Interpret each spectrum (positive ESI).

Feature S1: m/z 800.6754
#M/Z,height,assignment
264.2670,10,C18H34N+
501.3992,23,
503.4089,111,C32H55O4+
505.4220,20,C32H57O4+
529.4234,26,C34H57O4+
531.4345,10,
533.4564,14,C34H61O4+
559.4728,9,C36H63O4+
561.4811,14,
571.4712,12,C37H63O4+
573.4915,41,
585.4865,13,C38H65O4+
599.5034,203,C39H67O4+
601.5063,12,
601.5273,14,
602.5886,21,C40H76NO2+
620.5852,28,C44H76O+•
627.5417,9,
685.5995,8,
782.6403,46,C50H86O6+•
782.6716,22,
782.7000,11,
782.7402,12,
783.6443,53,C50H87O6+ (NH3 lost)
798.1399,8,
800.6716,1000,C50H90NO6+ (precursor)
[M+NH4]+ of TG 47:5, C50H86O6 (rule-based lipid annotation). Only the total of carbons and double bonds is known. Retention 562 s.

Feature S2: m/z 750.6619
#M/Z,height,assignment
88.1123,11,C5H14N+
263.2340,13,
339.2854,11,
423.3490,41,
451.3763,121,C28H51O4+
453.3926,215,C28H53O4+
463.3797,20,C29H51O4+
465.3861,12,
477.3922,240,C30H53O4+
479.4100,37,C30H55O4+
491.4096,40,C31H55O4+
505.4288,18,
521.4521,14,
535.4736,18,C34H63O4+
547.4639,13,
549.4875,18,C35H65O4+
561.4889,53,C36H65O4+
563.5045,21,C36H67O4+
575.5007,265,C37H67O4+
577.5223,38,
589.5155,26,C38H69O4+
603.5358,37,C39H71O4+
631.5641,54,C41H75O4+
707.4928,12,
733.6372,11,C46H85O6+ (NH3 lost)
750.6600,1000,C46H88NO6+ (precursor)
Lipid: TG 43:2 (C46H84O6, [M+NH4]+). Sum composition; the individual chains are not resolved. Retention 567 s.

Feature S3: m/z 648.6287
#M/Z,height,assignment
252.2682,79,C17H34N+
264.2676,327,C18H34N+
282.2761,50,
384.3819,16,C24H50NO2+
618.6144,98,C41H80NO2+ (CH2O lost)
630.6165,342,C42H80NO2+ (H2O lost)
648.6282,1000,C42H82NO3+ (precursor)
Likely formula C42H81NO3 ([M+H]+, ion C42H82NO3+). Retention 602 s.

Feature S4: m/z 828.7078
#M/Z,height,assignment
264.2698,7,
337.2745,6,C21H37O3+
339.2914,8,
392.3906,6,
507.4434,20,C35H57NO+•
528.5070,9,
529.4275,54,
531.4374,101,C34H59O4+
533.4575,28,C34H61O4+
543.4435,22,
555.4470,6,
557.4586,21,C36H61O4+
559.4692,10,C36H63O4+
561.4881,57,C36H65O4+
569.4569,10,C37H61O4+
571.4684,25,C37H63O4+
573.4880,30,C37H65O4+
575.4928,9,
585.4883,8,C38H65O4+
587.5040,50,C38H67O4+
589.5190,21,C38H69O4+
599.5010,117,C39H67O4+
601.5169,136,C39H69O4+
627.5325,10,C41H71O4+
630.6274,6,
648.6290,14,C42H82NO3+
687.6346,9,
793.6527,8,
810.6838,27,
810.7689,40,
811.6793,57,C52H91O6+ (NH3 lost)
826.0714,8,
828.7061,1000,C52H94NO6+ (precursor)
Level 3: TG 49:5 | C52H90O6 | [M+NH4]+. Sum composition; the individual chains are not resolved. Retention 582 s.

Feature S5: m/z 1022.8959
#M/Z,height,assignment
264.2685,58,C18H34N+
604.6014,173,C40H78NO2+
632.6324,75,C42H82NO2+
1004.8836,1000,C62H118NO8+ (H2O lost)
1022.8818,784,
Likely formula C62H119NO9 ([M+H]+, ion C62H120NO9+). Class: Sphingolipids. Retention 595 s.
Possible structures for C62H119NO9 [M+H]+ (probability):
  CCCCCCCCCCCCCC=CC(O)C(COC1OC(CO)C(O)C(O)C1OC(=O)CCCCCCCCCCCCCCC)NC(=O)CCCCCCCCCCCCCCCCCCCCC (in silico): 0.20
  CCCCCCCCCCCCCC=CC(O)C(COC1OC(COC(=O)CCCCCCCCCCCCCCC)C(O)C(O)C1O)NC(=O)CCCCCCCCCCCCCCCCCCCCC (in silico): 0.04
  something else: 0.76

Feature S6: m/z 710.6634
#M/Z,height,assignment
264.2686,163,C18H34N+
339.2917,232,C24H37N+•
411.3827,326,C26H51O3+
425.3954,44,
437.3636,92,
530.5219,47,
548.5488,59,
577.5182,63,
675.6292,1000,C44H83O4+ (H2O + NH3 lost)
693.6398,54,C44H85O5+ (NH3 lost)
Ion formula C44H88NO5+; adduct and structure open. Class: Glycerolipids. Retention 571 s.

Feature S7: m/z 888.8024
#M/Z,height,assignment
88.1125,345,
184.0712,82,
575.5027,288,C37H67O4+
577.5179,1000,C37H69O4+
589.4808,82,C37H65O5+
601.5170,74,C39H69O4+
603.5338,703,C39H71O4+
615.4941,61,
871.7360,333,
Ion formula C56H106NO6+; adduct and structure open. Retention 598 s.

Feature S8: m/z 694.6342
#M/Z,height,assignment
339.2907,194,C21H39O3+
395.3522,170,C25H47O3+
575.4923,47,
579.5333,250,C37H71O4+
659.5950,1000,C43H79O4+ (H2O + NH3 lost)
694.6318,482,C43H84NO5+ (precursor)
Likely formula C43H80O5 ([M+NH4]+, ion C43H84NO5+). Class: Glycerolipids. Retention 539 s.

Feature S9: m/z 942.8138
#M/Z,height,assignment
311.2363,49,C22H31O+
597.4866,1000,C37H66NaO4+
599.5002,53,C37H68NaO4+
603.5353,45,C39H71O4+
621.4864,42,
645.4870,270,
647.5020,307,
907.7421,44,
925.7336,305,
Ion formula C57H109NNaO7+; adduct and structure open. This ion alone may not settle the call. Retention 583 s.

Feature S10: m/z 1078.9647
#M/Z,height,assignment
264.2658,56,
614.6218,59,C42H80NO+
632.6357,269,C42H82NO2+
1060.9464,1000,C66H126NO8+ (H2O lost)
1078.9509,969,C66H128NO9+ (precursor)
Likely formula C66H127NO9 ([M+H]+, ion C66H128NO9+). Class: Sphingolipids. Retention 621 s.
Possible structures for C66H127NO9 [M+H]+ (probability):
  CCCCCCCCCCCCCC=CC(O)C(COC1OC(CO)C(O)C(O)C1OC(=O)CCCCCCCCCCCCCCCCC)NC(=O)CCCCCCCCCCCCCCCCCCCCCCC (in silico): 0.15
  CCCCCCCCCCCCCC=CC(O)C(COC1OC(COC(=O)CCCCCCCCCCCCCCCCC)C(O)C(O)C1O)NC(=O)CCCCCCCCCCCCCCCCCCCCCCC (in silico): 0.08
  something else: 0.77

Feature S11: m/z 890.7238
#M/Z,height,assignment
313.2738,43,C19H37O3+
337.2755,52,
339.2892,99,C21H39O3+
545.4574,225,C35H61O4+
569.4586,83,
573.4872,175,C37H65O4+
575.5035,1000,C37H67O4+
577.5198,683,C37H69O4+
589.4821,95,C37H65O5+
591.4984,640,C37H67O5+
593.5165,125,C40H67NO2+•
599.5005,170,C39H67O4+
601.5169,223,C39H69O4+
603.5344,626,C39H71O4+
617.5138,882,C39H69O5+
619.5291,56,C39H71O5+
623.5043,117,C41H67O4+
649.5316,46,
855.7429,315,
873.7480,569,
Best ion formula, uncertain: C57H96NO6+. Retention 582 s.

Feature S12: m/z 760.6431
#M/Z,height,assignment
184.0726,1000,
437.3570,52,
461.3596,144,C29H49O4+
463.3785,379,C29H51O4+
465.3959,141,
487.3780,78,C31H51O4+
489.3924,409,C31H53O4+
515.4077,51,C33H55O4+
517.4258,54,C33H57O4+
519.4398,82,C33H59O4+
545.4551,90,C35H61O4+
547.4715,68,C35H63O4+
571.4789,57,
573.4858,775,C37H65O4+
599.5043,84,C39H67O4+
601.5154,121,C39H69O4+
627.5325,56,C41H71O4+
743.6190,189,C47H83O6+ (NH3 lost)
758.1724,46,
Level 3: TG 44:4 | C47H82O6 | [M+NH4]+. Only the total of carbons and double bonds is known. Retention 546 s.

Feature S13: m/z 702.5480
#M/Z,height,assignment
311.2580,27,C19H35O3+
313.2725,137,C19H37O3+
339.2876,540,C21H39O3+
364.2590,176,C18H39NO4P+
390.2754,58,C20H41NO4P+
702.5399,1000,C39H77NO7P+ (precursor)
Ion formula C39H77NO7P+; adduct and structure open. Retention 648 s.

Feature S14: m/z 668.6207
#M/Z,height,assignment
311.2660,45,
339.2883,112,C21H39O3+
369.3352,77,C23H45O3+
397.3657,78,C25H49O3+
633.5826,1000,C41H77O4+ (H2O + NH3 lost)
651.5906,78,C41H79O5+ (NH3 lost)
668.6243,278,C41H82NO5+ (precursor)
Likely formula C41H78O5 ([M+NH4]+, ion C41H82NO5+). Class: Glycerolipids. Retention 539 s.

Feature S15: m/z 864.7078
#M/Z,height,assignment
311.2515,44,
519.4388,308,C33H59O4+
543.4385,145,C35H59O4+
549.4850,137,C35H65O4+
551.5053,104,
565.4825,439,C35H65O5+
573.4896,57,
575.5009,47,C37H67O4+
577.5189,648,C37H69O4+
591.4971,1000,C37H67O5+
593.4559,42,C39H61O4+
593.5095,54,
597.4865,106,C39H65O4+
621.4882,46,C41H65O4+
623.5060,77,C41H67O4+
847.7224,318,
Likely formula C55H90O6 ([M+NH4]+, ion C55H94NO6+). Class: Glycerolipids. Retention 575 s.

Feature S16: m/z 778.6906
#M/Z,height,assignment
88.1125,82,
473.3360,43,
521.4597,54,
547.4749,192,
549.4872,62,C35H65O4+
575.5044,1000,C37H67O4+
605.5488,56,C39H73O4+
743.6227,203,
761.6084,51,
Likely formula C48H88O6 ([M+NH4]+, ion C48H92NO6+). Retention 537 s.

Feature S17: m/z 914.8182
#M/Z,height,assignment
88.1127,211,
601.5178,64,C39H69O4+
603.5341,330,C39H71O4+
615.4976,28,C39H67O5+
897.7508,113,
914.8056,1000,C58H108NO6+ (precursor)
Ion formula C58H108NO6+; adduct and structure open. Class: Glycerolipids. Retention 600 s.

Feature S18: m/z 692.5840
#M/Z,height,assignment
261.2242,10,
263.2381,21,C18H31O+
393.3021,81,
395.3160,220,C24H43O4+
397.3326,16,C24H45O4+
407.3144,59,C25H43O4+
419.3085,15,
421.3311,187,C26H45O4+
423.3497,14,
573.4888,209,C37H65O4+
577.5186,56,C37H69O4+
587.5045,44,C38H67O4+
601.5186,70,C39H69O4+ (C3H9NO2 lost)
656.6284,9,
657.5724,16,
674.6502,33,
675.5402,13,
675.5649,50,
692.5831,1000,C42H78NO6+ (precursor)
Best ion formula, uncertain: C42H78NO6+. Retention 503 s.

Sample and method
Sample origin: Mus musculus
Strain: C57BL/6
Time: 24 weeks of age
Treatment: high-fat diet
Material: sciatic nerve
Title: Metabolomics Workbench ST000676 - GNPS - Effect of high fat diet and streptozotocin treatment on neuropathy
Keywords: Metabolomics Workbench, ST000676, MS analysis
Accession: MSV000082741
